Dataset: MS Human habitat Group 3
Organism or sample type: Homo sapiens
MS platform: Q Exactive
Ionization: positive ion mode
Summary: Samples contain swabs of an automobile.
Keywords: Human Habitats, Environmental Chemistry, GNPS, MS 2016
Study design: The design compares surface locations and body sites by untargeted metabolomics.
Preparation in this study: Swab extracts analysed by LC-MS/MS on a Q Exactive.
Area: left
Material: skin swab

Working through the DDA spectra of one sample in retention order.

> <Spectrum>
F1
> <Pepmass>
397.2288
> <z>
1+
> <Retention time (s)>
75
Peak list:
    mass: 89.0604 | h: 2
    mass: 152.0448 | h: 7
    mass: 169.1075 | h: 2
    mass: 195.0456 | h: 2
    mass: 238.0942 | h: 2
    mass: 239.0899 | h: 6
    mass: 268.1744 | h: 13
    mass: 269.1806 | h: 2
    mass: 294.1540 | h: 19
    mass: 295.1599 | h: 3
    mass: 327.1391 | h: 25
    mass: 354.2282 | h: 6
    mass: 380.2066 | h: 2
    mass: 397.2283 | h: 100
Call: No confident match or formula.

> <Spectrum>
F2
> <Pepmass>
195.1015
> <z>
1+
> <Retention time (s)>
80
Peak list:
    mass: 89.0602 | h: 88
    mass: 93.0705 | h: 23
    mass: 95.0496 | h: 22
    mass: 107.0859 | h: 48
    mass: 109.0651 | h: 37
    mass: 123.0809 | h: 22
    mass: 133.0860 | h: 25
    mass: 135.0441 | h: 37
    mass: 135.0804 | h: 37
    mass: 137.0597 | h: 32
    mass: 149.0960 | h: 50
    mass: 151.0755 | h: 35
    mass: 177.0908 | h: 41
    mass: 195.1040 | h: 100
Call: No confident match or formula.

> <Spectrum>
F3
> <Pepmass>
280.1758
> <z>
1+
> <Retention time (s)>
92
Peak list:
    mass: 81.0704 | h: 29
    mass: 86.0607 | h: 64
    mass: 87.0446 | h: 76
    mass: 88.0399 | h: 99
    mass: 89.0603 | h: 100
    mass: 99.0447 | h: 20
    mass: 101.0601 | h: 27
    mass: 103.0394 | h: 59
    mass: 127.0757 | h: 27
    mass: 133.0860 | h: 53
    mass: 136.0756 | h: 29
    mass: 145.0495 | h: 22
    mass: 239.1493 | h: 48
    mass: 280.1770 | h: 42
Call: The ion is C12H26NO6+. Another ion of the same compound would help confirm this. Confidence 0.94.
Peak formulas, by exact mass: 280.1770: C12H26NO6+ precursor; 239.1493: C10H23O6+ loss of C2H3N; 145.0495: C6H9O4+ loss of C6H17NO2; 136.0756: C8H10NO+ loss of C4H16O5; 127.0757: C7H11O2+ loss of C5H15NO4; 103.0394: C4H7O3+ loss of C8H19NO3; 101.0601: C5H9O2+ loss of C7H17NO4; 99.0447: C5H7O2+ loss of C7H19NO4; 89.0603: C4H9O2+ loss of C8H17NO4; 88.0399: C3H6NO2+ loss of C9H20O4; 87.0446: C4H7O2+ loss of C8H19NO4; 86.0607: C4H8NO+ loss of C8H18O5; 81.0704: C6H9+ loss of C6H17NO6

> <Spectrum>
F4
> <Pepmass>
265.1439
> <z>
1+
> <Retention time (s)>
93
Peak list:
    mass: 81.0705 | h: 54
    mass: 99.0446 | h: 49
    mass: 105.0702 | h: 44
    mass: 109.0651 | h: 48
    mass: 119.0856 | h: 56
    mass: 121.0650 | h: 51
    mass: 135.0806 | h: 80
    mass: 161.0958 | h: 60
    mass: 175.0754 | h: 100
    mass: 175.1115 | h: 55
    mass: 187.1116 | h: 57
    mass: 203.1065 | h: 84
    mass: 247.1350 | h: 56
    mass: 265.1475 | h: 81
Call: No confident match or formula.

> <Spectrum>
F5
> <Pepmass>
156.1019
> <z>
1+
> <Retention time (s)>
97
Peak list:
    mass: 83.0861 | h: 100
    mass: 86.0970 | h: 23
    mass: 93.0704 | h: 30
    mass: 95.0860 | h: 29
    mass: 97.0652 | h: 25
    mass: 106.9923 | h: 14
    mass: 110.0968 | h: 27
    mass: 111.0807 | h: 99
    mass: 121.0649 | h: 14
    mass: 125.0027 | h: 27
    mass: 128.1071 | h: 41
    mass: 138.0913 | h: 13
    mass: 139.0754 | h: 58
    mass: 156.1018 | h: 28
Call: The ion is C8H14NO2+. Confidence 1.00.
Peak formulas, by exact mass: 156.1018: C8H14NO2+ precursor; 139.0754: C8H11O2+ loss of NH3; 138.0913: C8H12NO+ loss of H2O; 128.1071: C7H14NO+ loss of CO; 121.0649: C8H9O+ loss of H2O + NH3; 111.0807: C7H11O+ loss of CH3NO; 110.0968: C7H12N+ loss of CH2O2; 97.0652: C6H9O+ loss of C2H5NO; 95.0860: C7H11+ loss of CH3NO2; 93.0704: C7H9+ loss of CH5NO2; 86.0970: C5H12N+ loss of C3H2O2; 83.0861: C6H11+ loss of C2H3NO2

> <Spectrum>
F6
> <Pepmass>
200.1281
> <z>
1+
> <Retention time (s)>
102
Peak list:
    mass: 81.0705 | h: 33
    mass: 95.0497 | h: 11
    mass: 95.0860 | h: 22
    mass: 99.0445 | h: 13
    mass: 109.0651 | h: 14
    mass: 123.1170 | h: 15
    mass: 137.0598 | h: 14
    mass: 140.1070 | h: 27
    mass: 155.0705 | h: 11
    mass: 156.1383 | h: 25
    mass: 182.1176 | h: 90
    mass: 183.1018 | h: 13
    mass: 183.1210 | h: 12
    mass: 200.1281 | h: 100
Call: The ion is C10H18NO3+. Confidence 1.00.
Peak formulas, by exact mass: 200.1281: C10H18NO3+ precursor; 183.1018: C10H15O3+ loss of NH3; 182.1176: C10H16NO2+ loss of H2O; 156.1383: C9H18NO+ loss of CO2; 155.0705: C8H11O3+ loss of C2H7N; 137.0598: C8H9O2+ loss of C2H9NO; 123.1170: C9H15+ loss of CH3NO3; 109.0651: C7H9O+ loss of C3H9NO2; 99.0445: C5H7O2+ loss of C5H11NO; 95.0860: C7H11+ loss of C3H7NO3; 95.0497: C6H7O+ loss of C4H11NO2; 81.0705: C6H9+ loss of C4H9NO3

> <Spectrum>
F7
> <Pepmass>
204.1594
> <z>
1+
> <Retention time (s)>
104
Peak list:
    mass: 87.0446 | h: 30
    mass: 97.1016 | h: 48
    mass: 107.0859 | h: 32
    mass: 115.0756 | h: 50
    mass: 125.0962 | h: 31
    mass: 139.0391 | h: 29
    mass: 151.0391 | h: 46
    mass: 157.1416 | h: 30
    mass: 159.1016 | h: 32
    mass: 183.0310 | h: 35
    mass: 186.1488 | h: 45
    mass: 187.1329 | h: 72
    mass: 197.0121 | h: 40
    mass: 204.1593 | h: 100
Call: The ion is C10H22NO3+. Confidence 0.95.
Peak formulas, by exact mass: 204.1593: C10H22NO3+ precursor; 187.1329: C10H19O3+ loss of NH3; 186.1488: C10H20NO2+ loss of H2O; 159.1016: C8H15O3+ loss of C2H7N; 125.0962: C8H13O+ loss of C2H9NO2; 115.0756: C6H11O2+ loss of C4H11NO; 107.0859: C8H11+ loss of C2H11NO3; 97.1016: C7H13+ loss of C3H9NO3; 87.0446: C4H7O2+ loss of C6H15NO

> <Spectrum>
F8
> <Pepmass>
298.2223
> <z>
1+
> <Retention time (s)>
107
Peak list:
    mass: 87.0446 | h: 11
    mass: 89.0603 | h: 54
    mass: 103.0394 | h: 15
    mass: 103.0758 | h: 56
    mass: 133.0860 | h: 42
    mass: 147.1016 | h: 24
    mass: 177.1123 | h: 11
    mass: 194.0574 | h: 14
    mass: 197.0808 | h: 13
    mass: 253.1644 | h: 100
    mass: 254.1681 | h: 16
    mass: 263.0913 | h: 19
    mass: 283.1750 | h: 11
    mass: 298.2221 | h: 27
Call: Ion C13H32NO6+, likely [M+NH4]+ of C13H28O6; structure open. Confidence 0.90.
Peak formulas, by exact mass: 298.2221: C13H32NO6+ precursor; 253.1644: C11H25O6+ loss of C2H7N; 147.1016: C7H15O3+ loss of C6H17NO3; 103.0758: C5H11O2+ loss of C8H21NO4; 103.0394: C4H7O3+ loss of C9H25NO3; 89.0603: C4H9O2+; 87.0446: C4H7O2+

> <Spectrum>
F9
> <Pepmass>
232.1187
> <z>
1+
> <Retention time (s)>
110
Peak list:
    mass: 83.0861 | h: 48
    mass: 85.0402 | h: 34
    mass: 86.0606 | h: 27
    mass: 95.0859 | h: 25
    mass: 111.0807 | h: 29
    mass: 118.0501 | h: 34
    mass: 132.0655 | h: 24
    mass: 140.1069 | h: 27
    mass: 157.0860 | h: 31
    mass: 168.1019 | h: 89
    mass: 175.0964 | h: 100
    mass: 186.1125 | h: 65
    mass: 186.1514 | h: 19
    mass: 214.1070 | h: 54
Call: Tentative: Suberyl glycine (C10H17NO5, [M+H]+), O=C(O)CCCCCCC(O)=NCC(=O)O, or a close isomer. Belongs to Carboxylic acids and derivatives.
Peak formulas, by exact mass: 214.1070: C10H16NO4+ loss of H2O; 186.1125: C9H16NO3+ loss of CH2O2; 175.0964: C8H15O4+ loss of C2H3NO; 168.1019: C9H14NO2+ loss of CH2O2 + H2O; 157.0860: C8H13O3+ loss of C2H5NO2; 140.1069: C8H14NO+ loss of C2H4O4; 111.0807: C7H11O+ loss of C3H7NO4; 95.0859: C7H11+ loss of C3H7NO5; 83.0861: C6H11+ loss of C4H7NO5

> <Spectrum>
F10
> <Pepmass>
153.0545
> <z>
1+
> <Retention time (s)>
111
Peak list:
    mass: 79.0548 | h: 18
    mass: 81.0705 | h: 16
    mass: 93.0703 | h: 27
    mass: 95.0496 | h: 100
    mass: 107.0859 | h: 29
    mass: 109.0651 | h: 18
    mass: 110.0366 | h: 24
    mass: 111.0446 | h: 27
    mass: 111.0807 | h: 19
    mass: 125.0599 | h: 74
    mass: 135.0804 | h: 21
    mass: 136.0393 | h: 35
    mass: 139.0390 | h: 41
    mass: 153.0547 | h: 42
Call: The ion is C8H9O3+. May be an in-source fragment. Confidence 1.00.
Peak formulas, by exact mass: 153.0547: C8H9O3+ precursor; 139.0390: C7H7O3+ loss of CH2; 125.0599: C7H9O2+ loss of CO; 111.0446: C6H7O2+ loss of C2H2O; 110.0366: C6H6O2+•; 109.0651: C7H9O+ loss of CO2; 95.0496: C6H7O+ loss of C2H2O2; 81.0705: C6H9+ loss of C2O3; 79.0548: C6H7+ loss of C2H2O3

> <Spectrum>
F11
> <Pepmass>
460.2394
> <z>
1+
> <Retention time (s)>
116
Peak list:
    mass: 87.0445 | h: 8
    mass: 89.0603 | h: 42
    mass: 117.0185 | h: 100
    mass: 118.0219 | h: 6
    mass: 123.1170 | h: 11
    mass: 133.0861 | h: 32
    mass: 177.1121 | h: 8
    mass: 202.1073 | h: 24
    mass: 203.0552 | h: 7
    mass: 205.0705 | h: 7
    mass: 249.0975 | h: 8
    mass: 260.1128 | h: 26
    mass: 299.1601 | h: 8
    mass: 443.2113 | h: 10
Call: The ion is C18H38NO12+. Likely class: Carboxylic acids and derivatives. Confidence 0.98.
Peak formulas, by exact mass: 443.2113: C18H35O12+ loss of NH3; 249.0975: C10H17O7+; 205.0705: C8H13O6+; 203.0552: C8H11O6+; 202.1073: C9H16NO4+; 123.1170: C9H15+; 117.0185: C4H5O4+; 89.0603: C4H9O2+; 87.0445: C4H7O2+

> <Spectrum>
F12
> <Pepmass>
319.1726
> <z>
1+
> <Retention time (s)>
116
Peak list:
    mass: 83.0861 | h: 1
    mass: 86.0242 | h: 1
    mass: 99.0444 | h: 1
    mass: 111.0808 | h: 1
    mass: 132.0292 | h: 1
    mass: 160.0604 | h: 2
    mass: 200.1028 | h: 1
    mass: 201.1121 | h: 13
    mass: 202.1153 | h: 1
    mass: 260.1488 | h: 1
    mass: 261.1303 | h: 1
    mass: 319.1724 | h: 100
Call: Ion C13H28NaO7+, likely [M+Na]+ of C13H28O7; structure open. Likely class: Organooxygen compounds. Another ion of the same compound would help confirm this. Confidence 0.92.
Peak formulas, by exact mass: 319.1724: C13H28NaO7+ precursor; 261.1303: C10H22NaO6+ loss of C3H6O; 201.1121: C10H17O4+ loss of C3H11NaO3; 111.0808: C7H11O+; 99.0444: C5H7O2+; 83.0861: C6H11+

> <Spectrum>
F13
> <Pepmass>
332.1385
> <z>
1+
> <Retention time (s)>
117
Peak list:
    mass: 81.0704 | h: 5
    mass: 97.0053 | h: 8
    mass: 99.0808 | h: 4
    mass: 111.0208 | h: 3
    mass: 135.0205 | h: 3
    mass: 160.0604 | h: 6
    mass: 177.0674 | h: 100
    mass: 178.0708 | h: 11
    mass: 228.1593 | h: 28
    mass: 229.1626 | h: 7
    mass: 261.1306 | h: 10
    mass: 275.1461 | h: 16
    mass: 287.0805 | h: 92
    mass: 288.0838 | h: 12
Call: Not annotated.

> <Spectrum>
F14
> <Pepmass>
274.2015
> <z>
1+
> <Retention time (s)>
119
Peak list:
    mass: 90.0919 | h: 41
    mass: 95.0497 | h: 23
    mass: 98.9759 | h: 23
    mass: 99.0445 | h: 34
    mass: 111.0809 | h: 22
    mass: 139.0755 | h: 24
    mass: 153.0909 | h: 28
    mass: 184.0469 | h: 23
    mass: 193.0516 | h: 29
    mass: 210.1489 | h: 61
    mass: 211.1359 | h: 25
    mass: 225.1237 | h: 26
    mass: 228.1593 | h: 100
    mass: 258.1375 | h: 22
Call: The ion is C14H28NO4+. Confidence 0.92.
Peak formulas, by exact mass: 228.1593: C12H22NO3+ loss of C2H6O; 210.1489: C12H20NO2+ loss of C2H8O2; 139.0755: C8H11O2+ loss of C6H17NO2; 111.0809: C7H11O+ loss of C7H17NO3; 99.0445: C5H7O2+ loss of C9H21NO2; 95.0497: C6H7O+ loss of C8H21NO3

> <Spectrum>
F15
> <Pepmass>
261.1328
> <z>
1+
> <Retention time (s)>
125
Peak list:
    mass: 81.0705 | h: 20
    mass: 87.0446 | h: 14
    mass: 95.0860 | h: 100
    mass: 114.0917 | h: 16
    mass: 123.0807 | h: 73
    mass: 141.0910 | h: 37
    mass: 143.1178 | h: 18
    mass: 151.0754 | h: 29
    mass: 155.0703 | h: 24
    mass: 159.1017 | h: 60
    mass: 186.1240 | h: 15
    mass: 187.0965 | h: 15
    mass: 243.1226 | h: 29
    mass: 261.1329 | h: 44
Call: Ion formula probably C12H21O6+. Confidence 0.63.
Peak formulas, by exact mass: 261.1329: C12H21O6+ precursor; 243.1226: C12H19O5+ loss of H2O; 187.0965: C9H15O4+ loss of C3H6O2; 159.1017: C8H15O3+ loss of C4H6O3; 155.0703: C8H11O3+ loss of C4H10O3; 151.0754: C9H11O2+ loss of C3H10O4; 141.0910: C8H13O2+ loss of C4H8O4; 123.0807: C8H11O+ loss of C4H10O5; 95.0860: C7H11+ loss of C5H10O6; 87.0446: C4H7O2+ loss of C8H14O4; 81.0705: C6H9+ loss of C6H12O6

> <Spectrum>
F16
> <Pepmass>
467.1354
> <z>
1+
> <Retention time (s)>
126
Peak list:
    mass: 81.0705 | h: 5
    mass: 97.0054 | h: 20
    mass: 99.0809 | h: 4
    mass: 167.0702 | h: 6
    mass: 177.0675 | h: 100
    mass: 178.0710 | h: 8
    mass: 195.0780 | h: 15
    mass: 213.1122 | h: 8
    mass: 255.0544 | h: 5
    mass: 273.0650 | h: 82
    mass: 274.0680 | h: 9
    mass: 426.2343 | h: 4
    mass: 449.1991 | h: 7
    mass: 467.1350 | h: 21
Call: Unassigned.

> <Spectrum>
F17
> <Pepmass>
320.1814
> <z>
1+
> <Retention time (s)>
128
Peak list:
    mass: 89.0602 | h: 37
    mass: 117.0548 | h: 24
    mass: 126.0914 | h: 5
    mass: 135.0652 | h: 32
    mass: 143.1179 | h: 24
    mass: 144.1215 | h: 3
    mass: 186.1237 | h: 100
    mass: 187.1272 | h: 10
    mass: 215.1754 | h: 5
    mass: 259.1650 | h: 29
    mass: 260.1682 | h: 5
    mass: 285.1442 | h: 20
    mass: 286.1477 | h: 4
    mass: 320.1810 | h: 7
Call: Level 4: C13H25N3O6 | [M+H]+.
Peak formulas, by exact mass: 320.1810: C13H26N3O6+ precursor; 285.1442: C13H21N2O5+ loss of H2O + NH3; 259.1650: C12H23N2O4+ loss of CH3NO2; 215.1754: C11H23N2O2+ loss of C2H3NO4; 186.1237: C8H16N3O2+ loss of C5H10O4; 143.1179: C7H15N2O+ loss of C6H11NO5; 135.0652: C5H11O4+ loss of C8H15N3O2; 126.0914: C7H12NO+ loss of C6H14N2O5; 117.0548: C5H9O3+; 89.0602: C4H9O2+

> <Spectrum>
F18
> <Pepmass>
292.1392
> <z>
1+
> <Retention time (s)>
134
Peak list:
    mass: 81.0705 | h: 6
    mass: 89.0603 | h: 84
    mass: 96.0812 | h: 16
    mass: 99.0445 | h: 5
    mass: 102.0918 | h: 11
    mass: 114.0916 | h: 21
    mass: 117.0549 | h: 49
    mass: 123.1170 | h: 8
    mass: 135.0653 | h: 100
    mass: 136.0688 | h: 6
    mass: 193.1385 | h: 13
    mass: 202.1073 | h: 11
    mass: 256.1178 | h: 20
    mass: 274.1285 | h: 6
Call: The ion is C12H22NO7+. Confidence 0.96.
Peak formulas, by exact mass: 274.1285: C12H20NO6+ loss of H2O; 256.1178: C12H18NO5+ loss of 2 H2O; 202.1073: C9H16NO4+ loss of C3H6O3; 135.0653: C5H11O4+ loss of C7H11NO3; 123.1170: C9H15+ loss of C3H7NO7; 117.0549: C5H9O3+ loss of C7H13NO4; 114.0916: C6H12NO+ loss of C6H10O6; 102.0918: C5H12NO+ loss of C7H10O6; 99.0445: C5H7O2+ loss of C7H15NO5; 96.0812: C6H10N+ loss of C6H12O7; 89.0603: C4H9O2+; 81.0705: C6H9+

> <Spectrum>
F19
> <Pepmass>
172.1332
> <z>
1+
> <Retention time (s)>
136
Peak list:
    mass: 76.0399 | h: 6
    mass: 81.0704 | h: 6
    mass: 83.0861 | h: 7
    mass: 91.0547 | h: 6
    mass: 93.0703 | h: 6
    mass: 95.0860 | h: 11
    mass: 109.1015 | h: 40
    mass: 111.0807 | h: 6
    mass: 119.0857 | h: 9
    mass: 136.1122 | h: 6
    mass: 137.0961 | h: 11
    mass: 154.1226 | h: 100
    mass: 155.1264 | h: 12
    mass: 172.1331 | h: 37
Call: The ion is C9H18NO2+. Confidence 1.00.
Peak formulas, by exact mass: 172.1331: C9H18NO2+ precursor; 154.1226: C9H16NO+ loss of H2O; 137.0961: C9H13O+ loss of H2O + NH3; 136.1122: C9H14N+ loss of 2 H2O; 119.0857: C9H11+ loss of 2 H2O + NH3; 111.0807: C7H11O+ loss of C2H7NO; 109.1015: C8H13+ loss of CH5NO2; 95.0860: C7H11+ loss of C2H7NO2; 93.0703: C7H9+ loss of C2H9NO2; 91.0547: C7H7+ loss of C2H11NO2; 83.0861: C6H11+ loss of C3H7NO2; 81.0704: C6H9+ loss of C3H9NO2; 76.0399: C2H6NO2+ loss of C7H12

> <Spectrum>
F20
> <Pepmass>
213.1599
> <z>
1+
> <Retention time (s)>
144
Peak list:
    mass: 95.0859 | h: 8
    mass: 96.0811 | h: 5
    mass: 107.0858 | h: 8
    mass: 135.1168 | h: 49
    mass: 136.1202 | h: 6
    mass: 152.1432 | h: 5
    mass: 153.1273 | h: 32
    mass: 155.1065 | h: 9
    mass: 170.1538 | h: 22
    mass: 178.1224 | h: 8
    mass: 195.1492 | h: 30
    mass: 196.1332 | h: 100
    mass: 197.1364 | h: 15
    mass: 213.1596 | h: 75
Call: The ion is C11H21N2O2+. Confidence 0.93.
Peak formulas, by exact mass: 213.1596: C11H21N2O2+ precursor; 196.1332: C11H18NO2+ loss of NH3; 195.1492: C11H19N2O+ loss of H2O; 178.1224: C11H16NO+ loss of H2O + NH3; 170.1538: C10H20NO+ loss of HNCO; 155.1065: C9H15O2+ loss of C2H6N2; 153.1273: C10H17O+ loss of CH4N2O; 152.1432: C10H18N+ loss of CH3NO2; 135.1168: C10H15+ loss of CH6N2O2; 107.0858: C8H11+ loss of C3H10N2O2; 96.0811: C6H10N+ loss of C5H11NO2; 95.0859: C7H11+ loss of C4H10N2O2

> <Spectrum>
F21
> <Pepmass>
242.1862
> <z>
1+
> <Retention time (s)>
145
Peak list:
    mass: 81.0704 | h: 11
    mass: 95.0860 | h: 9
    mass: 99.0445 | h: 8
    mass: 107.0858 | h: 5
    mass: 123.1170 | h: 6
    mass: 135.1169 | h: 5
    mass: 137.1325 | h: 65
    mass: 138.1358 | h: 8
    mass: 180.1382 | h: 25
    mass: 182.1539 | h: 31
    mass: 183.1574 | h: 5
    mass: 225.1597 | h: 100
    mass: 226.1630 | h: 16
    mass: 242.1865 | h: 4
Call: Ion C12H24N3O2+, likely [M+NH4]+ of C12H20N2O2; structure open. Confidence 0.88.
Peak formulas, by exact mass: 242.1865: C12H24N3O2+ precursor; 225.1597: C12H21N2O2+ loss of NH3; 182.1539: C11H20NO+ loss of CH4N2O; 180.1382: C11H18NO+ loss of CH6N2O; 137.1325: C10H17+ loss of C2H7N3O2; 135.1169: C10H15+ loss of C2H9N3O2; 123.1170: C9H15+ loss of C3H9N3O2; 107.0858: C8H11+ loss of C4H13N3O2; 99.0445: C5H7O2+ loss of C7H17N3; 95.0860: C7H11+ loss of C5H13N3O2; 81.0704: C6H9+ loss of C6H15N3O2
Structure candidates, most likely first: N-[(5-isocyanato-1,3,3-trimethylcyclohexyl)methyl]formamide, CC1(C)CC(N=C=O)CC(C)(CNC=O)C1 as [M+NH4]+ 0.46; CC1(C)CC(NC=O)CC(C)(CNC(N)=O)C1 as [M+H]+ 0.05; not listed 0.49

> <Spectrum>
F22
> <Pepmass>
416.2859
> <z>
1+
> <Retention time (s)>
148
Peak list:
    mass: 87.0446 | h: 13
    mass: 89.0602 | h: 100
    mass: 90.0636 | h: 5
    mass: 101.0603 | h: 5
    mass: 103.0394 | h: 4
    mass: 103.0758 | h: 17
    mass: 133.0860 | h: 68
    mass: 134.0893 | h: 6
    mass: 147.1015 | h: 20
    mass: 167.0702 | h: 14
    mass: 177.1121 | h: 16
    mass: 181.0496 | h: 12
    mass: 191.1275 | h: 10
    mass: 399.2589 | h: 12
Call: Ion C18H42NO9+, likely [M+NH4]+ of C18H38O9; structure open. Likely class: Organooxygen compounds. Confidence 0.96.
Peak formulas, by exact mass: 399.2589: C18H39O9+ loss of NH3; 191.1275: C9H19O4+; 181.0496: C9H9O4+; 167.0702: C9H11O3+; 147.1015: C7H15O3+; 103.0758: C5H11O2+; 103.0394: C4H7O3+; 101.0603: C5H9O2+; 89.0602: C4H9O2+; 87.0446: C4H7O2+
Structure candidates for C18H38O9 [M+NH4]+, most likely first: CC(O)COC(C)COCCOCCOCCOCCOCCOCCO (in silico) 0.13; COCCOCCOCCOCCOCCOCCOCCOCCCO 0.05; COCCOCCOCCOCCOCCOCCOCCOCCOC 0.05; CC(CO)OCC(C)OCCOCCOCCOCCOCCOCCO (in silico) 0.03; not listed 0.74

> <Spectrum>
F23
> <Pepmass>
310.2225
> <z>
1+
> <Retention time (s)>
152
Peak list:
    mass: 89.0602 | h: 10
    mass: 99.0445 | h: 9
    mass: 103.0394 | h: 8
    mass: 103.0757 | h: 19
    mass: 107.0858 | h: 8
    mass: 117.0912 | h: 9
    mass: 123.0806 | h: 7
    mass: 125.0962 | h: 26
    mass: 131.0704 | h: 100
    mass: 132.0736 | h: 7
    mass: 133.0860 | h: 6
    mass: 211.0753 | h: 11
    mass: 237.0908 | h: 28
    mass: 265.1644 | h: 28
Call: Ion C14H32NO6+, likely [M+NH4]+ of C14H28O6; structure open. Confidence 0.97.
Peak formulas, by exact mass: 265.1644: C12H25O6+ loss of C2H7N; 131.0704: C6H11O3+ loss of C8H21NO3; 125.0962: C8H13O+ loss of C6H19NO5; 123.0806: C8H11O+ loss of C6H21NO5; 117.0912: C6H13O2+ loss of C8H19NO4; 107.0858: C8H11+; 103.0757: C5H11O2+; 103.0394: C4H7O3+; 99.0445: C5H7O2+; 89.0602: C4H9O2+

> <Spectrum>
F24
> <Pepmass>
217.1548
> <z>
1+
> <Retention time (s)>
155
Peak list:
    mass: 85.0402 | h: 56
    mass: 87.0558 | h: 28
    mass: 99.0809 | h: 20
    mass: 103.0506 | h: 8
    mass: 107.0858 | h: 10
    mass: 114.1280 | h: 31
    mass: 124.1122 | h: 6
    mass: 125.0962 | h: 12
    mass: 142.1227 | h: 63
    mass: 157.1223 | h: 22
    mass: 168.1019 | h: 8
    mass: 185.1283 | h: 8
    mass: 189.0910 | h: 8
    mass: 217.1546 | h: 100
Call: Ion formula probably C10H21N2O3+. Confidence 0.81.
Peak formulas, by exact mass: 217.1546: C10H21N2O3+ precursor; 185.1283: C9H17N2O2+ loss of CH4O; 168.1019: C9H14NO2+ loss of CH7NO; 157.1223: C9H17O2+ loss of CH4N2O; 142.1227: C8H16NO+ loss of C2H5NO2; 125.0962: C8H13O+ loss of C2H8N2O2; 124.1122: C8H14N+ loss of C2H7NO3; 114.1280: C7H16N+ loss of C3H5NO3; 107.0858: C8H11+ loss of C2H10N2O3; 103.0506: C3H7N2O2+ loss of C7H14O; 99.0809: C6H11O+ loss of C4H10N2O2; 87.0558: C3H7N2O+ loss of C7H14O2; 85.0402: C3H5N2O+ loss of C7H16O2

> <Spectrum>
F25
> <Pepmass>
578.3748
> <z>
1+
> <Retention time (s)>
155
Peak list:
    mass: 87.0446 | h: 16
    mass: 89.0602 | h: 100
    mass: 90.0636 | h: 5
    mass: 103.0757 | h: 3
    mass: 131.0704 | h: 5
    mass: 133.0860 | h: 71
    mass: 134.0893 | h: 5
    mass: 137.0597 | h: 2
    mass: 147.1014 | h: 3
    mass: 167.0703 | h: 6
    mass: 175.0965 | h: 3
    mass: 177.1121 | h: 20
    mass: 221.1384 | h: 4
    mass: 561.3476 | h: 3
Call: Ion C25H56NO13+, likely [M+NH4]+ of C25H52O13; structure open. Likely class: Organooxygen compounds. Confidence 1.00.
Peak formulas, by exact mass: 167.0703: C9H11O3+; 131.0704: C6H11O3+; 89.0602: C4H9O2+; 87.0446: C4H7O2+
Structure candidates for C25H52O13 [M+NH4]+, most likely first: COCCOCCOCCOCCOCCOCCOCCOCCOCCOCCOCCOCCO 0.30; CC(O)COCCOCCOCCOCCOCCOCCOCCOCCOCCOCCOCCO 0.13; OCCCOCCOCCOCCOCCOCCOCCOCCOCCOCCOCCOCCO (in silico) 0.04; not listed 0.53

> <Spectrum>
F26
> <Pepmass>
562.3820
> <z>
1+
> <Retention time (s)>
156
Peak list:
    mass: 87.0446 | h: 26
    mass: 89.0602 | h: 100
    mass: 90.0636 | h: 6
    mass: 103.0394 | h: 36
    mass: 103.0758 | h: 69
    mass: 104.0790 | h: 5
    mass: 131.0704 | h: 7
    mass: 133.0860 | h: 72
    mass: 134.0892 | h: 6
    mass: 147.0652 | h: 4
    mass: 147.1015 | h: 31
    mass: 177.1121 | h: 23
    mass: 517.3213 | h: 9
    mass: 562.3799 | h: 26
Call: Ion C25H56NO12+, likely [M+NH4]+ of C25H52O12; structure open. Likely class: Organooxygen compounds. Confidence 0.93.
Peak formulas, by exact mass: 562.3799: C25H56NO12+ precursor; 517.3213: C23H49O12+ loss of C2H7N; 147.1015: C7H15O3+; 147.0652: C6H11O4+; 131.0704: C6H11O3+; 103.0758: C5H11O2+; 103.0394: C4H7O3+; 89.0602: C4H9O2+; 87.0446: C4H7O2+
Structure candidates for C25H52O12 [M+NH4]+, most likely first: CC(C)OCCOCCOCCOCCOCCOCCOCCOCCOCCOCCOCCO 0.06; CCOCCOCCOCCOCCOCCOCCOCCOCCOCCOCCOCCOC 0.05; CC(COCCOCCOCCOCCOCCO)OCC(C)OCC(C)OCCOCCOCCO (in silico) 0.04; not listed 0.85

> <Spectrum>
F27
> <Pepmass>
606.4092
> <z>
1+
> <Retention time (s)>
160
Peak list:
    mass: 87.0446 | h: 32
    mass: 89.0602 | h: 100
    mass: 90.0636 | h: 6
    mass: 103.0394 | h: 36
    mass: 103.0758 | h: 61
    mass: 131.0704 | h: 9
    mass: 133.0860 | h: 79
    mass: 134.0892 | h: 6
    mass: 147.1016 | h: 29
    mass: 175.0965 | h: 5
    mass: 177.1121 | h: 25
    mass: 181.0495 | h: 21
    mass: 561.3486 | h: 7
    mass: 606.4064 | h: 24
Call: Ion C27H60NO13+, likely [M+NH4]+ of C27H56O13; structure open. Likely class: Organooxygen compounds. Confidence 0.94.
Peak formulas, by exact mass: 606.4064: C27H60NO13+ precursor; 561.3486: C25H53O13+ loss of C2H7N; 181.0495: C9H9O4+; 175.0965: C8H15O4+; 147.1016: C7H15O3+; 131.0704: C6H11O3+; 103.0758: C5H11O2+; 103.0394: C4H7O3+; 89.0602: C4H9O2+; 87.0446: C4H7O2+

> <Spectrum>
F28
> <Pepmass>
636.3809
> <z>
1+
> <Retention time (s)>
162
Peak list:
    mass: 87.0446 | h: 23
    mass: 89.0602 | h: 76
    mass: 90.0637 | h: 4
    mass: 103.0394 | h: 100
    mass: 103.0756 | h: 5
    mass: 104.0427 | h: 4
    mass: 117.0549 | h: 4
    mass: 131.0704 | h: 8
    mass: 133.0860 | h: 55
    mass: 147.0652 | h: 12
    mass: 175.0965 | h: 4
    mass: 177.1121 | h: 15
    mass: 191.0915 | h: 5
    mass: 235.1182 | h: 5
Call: Ion C27H58NO15+, likely [M+NH4]+ of C27H54O15; structure open. Likely class: Carboxylic acids and derivatives. Confidence 1.00.
Peak formulas, by exact mass: 235.1182: C10H19O6+; 191.0915: C8H15O5+; 147.0652: C6H11O4+; 131.0704: C6H11O3+; 103.0756: C5H11O2+; 103.0394: C4H7O3+; 89.0602: C4H9O2+; 87.0446: C4H7O2+
Structure candidates for C27H54O15 [M+NH4]+, most likely first: COC(=O)COCCOCCOCCOCCOCCOCCOCCOCCOCCOCCOCCOCCO 0.43; O=C(O)CCOCCOCCOCCOCCOCCOCCOCCOCCOCCOCCOCCOCCO 0.13; not listed 0.44

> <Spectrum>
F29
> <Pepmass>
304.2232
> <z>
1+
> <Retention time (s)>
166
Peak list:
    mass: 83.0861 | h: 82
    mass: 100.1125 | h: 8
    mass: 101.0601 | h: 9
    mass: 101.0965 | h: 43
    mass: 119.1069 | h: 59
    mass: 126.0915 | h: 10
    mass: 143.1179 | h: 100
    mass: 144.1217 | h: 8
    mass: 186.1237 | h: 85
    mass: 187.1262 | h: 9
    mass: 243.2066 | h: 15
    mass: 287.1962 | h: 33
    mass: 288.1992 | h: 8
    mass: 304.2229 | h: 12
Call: Ion C14H30N3O4+, likely [M+H]+ of C14H29N3O4; structure open. Confidence 0.88.
Peak formulas, by exact mass: 304.2229: C14H30N3O4+ precursor; 287.1962: C14H27N2O4+ loss of NH3; 243.2066: C13H27N2O2+ loss of CH3NO2; 186.1237: C8H16N3O2+ loss of C6H14O2; 143.1179: C7H15N2O+ loss of C7H15NO3; 126.0915: C7H12NO+ loss of C7H18N2O3; 119.1069: C6H15O2+ loss of C8H15N3O2; 101.0965: C6H13O+; 101.0601: C5H9O2+; 100.1125: C6H14N+; 83.0861: C6H11+

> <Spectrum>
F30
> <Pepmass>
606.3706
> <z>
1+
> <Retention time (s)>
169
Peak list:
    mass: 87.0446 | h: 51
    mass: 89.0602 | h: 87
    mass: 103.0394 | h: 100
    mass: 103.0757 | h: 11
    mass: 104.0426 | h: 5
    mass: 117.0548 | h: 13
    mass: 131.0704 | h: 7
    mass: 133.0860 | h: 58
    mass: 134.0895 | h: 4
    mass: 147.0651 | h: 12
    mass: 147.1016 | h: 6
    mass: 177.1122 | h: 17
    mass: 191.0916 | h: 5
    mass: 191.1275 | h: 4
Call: Ion C26H56NO14+, likely [M+NH4]+ of C26H52O14; structure open. Confidence 0.97.
Peak formulas, by exact mass: 191.1275: C9H19O4+; 191.0916: C8H15O5+; 147.1016: C7H15O3+; 147.0651: C6H11O4+; 131.0704: C6H11O3+; 117.0548: C5H9O3+; 103.0757: C5H11O2+; 103.0394: C4H7O3+; 89.0602: C4H9O2+; 87.0446: C4H7O2+
Structure candidates for C26H52O14 [M+NH4]+, most likely first: CCOC(=O)COCCOCCOCCOCCOCCOCCOCCOCCOCCOCCOCCO (in silico) 0.11; COC(=O)CCOCCOCCOCCOCCOCCOCCOCCOCCOCCOCCOCCO 0.06; not listed 0.83
